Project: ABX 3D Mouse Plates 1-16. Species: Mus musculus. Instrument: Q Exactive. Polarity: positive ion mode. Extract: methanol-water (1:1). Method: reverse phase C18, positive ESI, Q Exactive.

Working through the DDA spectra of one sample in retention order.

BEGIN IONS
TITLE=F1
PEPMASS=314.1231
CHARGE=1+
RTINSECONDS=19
70.0655 14 C4H8N+
84.0810 6 C5H10N+
110.0714 8
121.0650 100 C8H9O+
122.0683 4
129.1026 4
138.0915 11 C8H12NO+
217.1189 6
END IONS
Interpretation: Ion C14H20NO7+, likely [M+H]+ of C14H19NO7; structure open. Likely class: Organooxygen compounds.
Ranked candidates for C14H19NO7 [M+H]+: Tyramine glucuronide, NCCc1ccc(OC2OC(C(=O)O)C(O)C(O)C2O)cc1 (29%); something else (71%)

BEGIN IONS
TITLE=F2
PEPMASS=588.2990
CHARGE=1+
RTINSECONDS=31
70.0656 94 C4H8N+
72.0812 51 C4H10N+
84.0446 89 C4H6NO+
84.0811 95 C5H10N+
86.0966 90 C5H12N+
101.0711 100 C4H9N2O+
129.0662 65 C5H9N2O2+
129.1025 93
196.1449 71 C10H18N3O+
197.1284 61 C10H17N2O2+
212.1040 29 C9H14N3O3+
214.1554 33 C10H20N3O2+
241.0826 33 C10H13N2O5+
329.1459 36
END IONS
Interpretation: Ion C24H42N7O10+, likely [M+H]+ of C24H41N7O10; structure open.

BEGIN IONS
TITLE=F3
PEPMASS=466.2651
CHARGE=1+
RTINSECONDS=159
70.0655 73 C4H8N+
72.0812 51 C4H10N+
84.0445 21 C4H6NO+
84.0810 37 C5H10N+
86.0966 100 C5H12N+
88.0396 11 C3H6NO2+
102.0552 12 C4H8NO2+
110.0714 19 C5H8N3+
120.0810 36 C8H10N+
129.1025 33
136.0758 15 C8H10NO+
324.1897 23
395.2271 50 C17H32N4NaO5+ loss of C3H5NO
466.2644 90 precursor
END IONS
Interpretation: Ion C20H37N5NaO6+, likely [M+Na]+ of C20H37N5O6; structure open. This ion alone may not settle the call.

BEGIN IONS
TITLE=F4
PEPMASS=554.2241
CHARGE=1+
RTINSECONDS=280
69.0705 5 C5H9+
70.0654 8 C4H8N+
72.0812 17 C4H10N+
84.0810 16 C5H10N+
85.0288 5 C4H5O2+
86.0968 22 C5H12N+
280.6893 5
479.4295 5
491.6679 5
502.1736 16 C25H28NO10+ loss of CH8O2
516.1894 8
518.2026 100 C26H32NO10+ loss of 2 H2O
519.2087 21
536.2136 57 C26H34NO11+ loss of H2O
END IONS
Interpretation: C26H36NO12+ fits the precursor and fragments; [M+H]+ of C26H35NO12. Structure not assigned.

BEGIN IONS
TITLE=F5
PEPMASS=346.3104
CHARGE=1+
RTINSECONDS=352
57.0704 3
67.0547 4 C5H7+
69.0703 4
71.0495 13 C4H7O+
81.0703 7 C6H9+
85.1015 3
91.0543 7 C7H7+
95.0856 10 C7H11+
109.1014 7 C8H13+
123.1170 4
136.1123 9 C9H14N+
211.2060 100 C14H27O+
212.2097 6
346.3111 26 precursor
END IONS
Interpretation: Ion C23H40NO+, likely [M]+ of C23H40NO; structure open. Likely class: Benzene and substituted derivatives.
Ranked candidates for C23H40NO [M]+: CCCCCCCCCCC(=O)CCC[N+](C)(C)Cc1ccccc1 (in silico) (17%); something else (83%)

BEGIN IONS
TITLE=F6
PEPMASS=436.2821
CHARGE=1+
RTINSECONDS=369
57.0704 14 C4H9+
71.0859 9 C5H11+
85.1015 5 C6H13+
95.0858 9 C7H11+
98.9845 12 H4O4P+
109.1012 9 C8H13+
123.1171 4
155.0107 100 C3H8O5P+
239.2382 9 C16H31O+
282.2793 43 C18H36NO+
313.2730 4
393.2405 22 C19H38O6P+ loss of C2H5N
436.2812 13 precursor
END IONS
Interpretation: The ion is C21H43NO6P+. Likely class: Glycerophospholipids.

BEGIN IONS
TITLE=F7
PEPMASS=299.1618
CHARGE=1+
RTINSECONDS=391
55.0548 42 C4H7+
57.0704 100 C4H9+ (*CCCC)
58.0657 5
59.0496 9 C3H7O+
60.0456 4
67.0548 5
83.0858 37 C6H11+
98.9846 10 H4O4P+
101.0963 56 C6H13O+ (*CCOCCCC)
143.0112 10 C2H8O5P+
199.0732 95 C6H16O5P+ (*OP(=O)(O)OCCOCCCC)
228.7467 6
243.8202 5
299.1622 12 precursor
END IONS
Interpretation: [M+H]+, C12H27O6P, CCCCOCCOP(=O)(O)OCCOCCCC, Bis(2-butoxyethyl) hydrogen phosphate [level 2] Isomers are not excluded.

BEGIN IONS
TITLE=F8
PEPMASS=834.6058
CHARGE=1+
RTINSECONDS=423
70.0655 6 C4H8N+
72.0813 3
86.0966 29 C5H12N+
104.1072 13 C5H14NO+
125.0002 4
184.0735 100 C5H15NO4P+
END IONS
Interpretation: Lipid PC 40:6 (C48H84NO8P, [M+H]+); chains and positions are not fixed.

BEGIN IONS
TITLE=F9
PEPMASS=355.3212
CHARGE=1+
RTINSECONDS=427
57.0703 41 C4H9+
67.0545 5 C5H7+
69.0703 5 C5H9+
69.9157 6
71.0860 42 C5H11+
81.0701 22 C6H9+
83.0858 10 C6H11+
85.1014 27 C6H13+
95.0162 6
95.0858 26 C7H11+
97.0935 5
97.1015 6 C7H13+
221.7534 5
355.3216 100 precursor
END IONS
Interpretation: The ion is C22H43O3+. Likely class: Glycerolipids.

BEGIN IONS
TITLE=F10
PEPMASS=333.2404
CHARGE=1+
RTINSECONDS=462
58.0656 19
91.0544 48 C7H7+
92.0582 3
132.9051 2
151.1073 2
240.2692 23
241.2716 5
333.2404 100 precursor
END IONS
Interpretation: The ion is C19H34NaO3+. This ion alone may not settle the call.

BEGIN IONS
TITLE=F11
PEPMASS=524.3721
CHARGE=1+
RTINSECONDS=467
60.0813 4 C3H10N+
86.0967 21 C5H12N+
104.1072 88 C5H14NO+
124.9999 8 C2H6O4P+
184.0737 100 C5H15NO4P+
383.3527 9 C24H47O3+
506.3611 5 C26H53NO6P+ loss of H2O
524.3731 11 precursor
END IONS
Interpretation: The ion is C26H55NO7P+. Likely class: Glycerophospholipids.

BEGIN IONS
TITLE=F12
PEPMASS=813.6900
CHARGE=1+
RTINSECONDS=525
86.0967 10 C5H12N+
125.0001 5 C2H6O4P+
184.0737 100 C5H15NO4P+
185.0772 13
186.0777 5
END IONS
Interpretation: Ion C47H94N2O6P+, likely [M+H]+ of C47H93N2O6P; structure open. Likely class: Sphingolipids.

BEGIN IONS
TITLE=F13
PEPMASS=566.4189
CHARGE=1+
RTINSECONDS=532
57.0704 21 C4H9+
62.0606 34 C2H8NO+
71.0859 23 C5H11+
85.1017 9 C6H13+
86.0968 9 C5H12N+
104.1071 53 C5H14NO+
142.0233 4
155.0116 5 C3H8O5P+
184.0741 7 C5H15NO4P+
256.3123 5
394.4041 5 C26H52NO+
425.3992 100 C27H53O3+
426.4034 9
478.3347 5
END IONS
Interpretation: The ion is C29H61NO7P+.

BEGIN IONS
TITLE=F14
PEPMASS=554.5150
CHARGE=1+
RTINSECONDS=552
60.0450 100 C2H6NO+
91.9316 7
95.0856 10 C7H11+
98.1151 7
111.8398 7
264.2695 42 C18H34N+
265.2522 8 C18H33O+
272.2567 8
282.2795 74 C18H36NO+
300.2906 31 C18H38NO2+
487.8733 7
530.2179 7
546.9420 7
554.5133 35 precursor
END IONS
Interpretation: Ion C34H68NO4+, likely [M+H]+ of C34H67NO4; structure open.
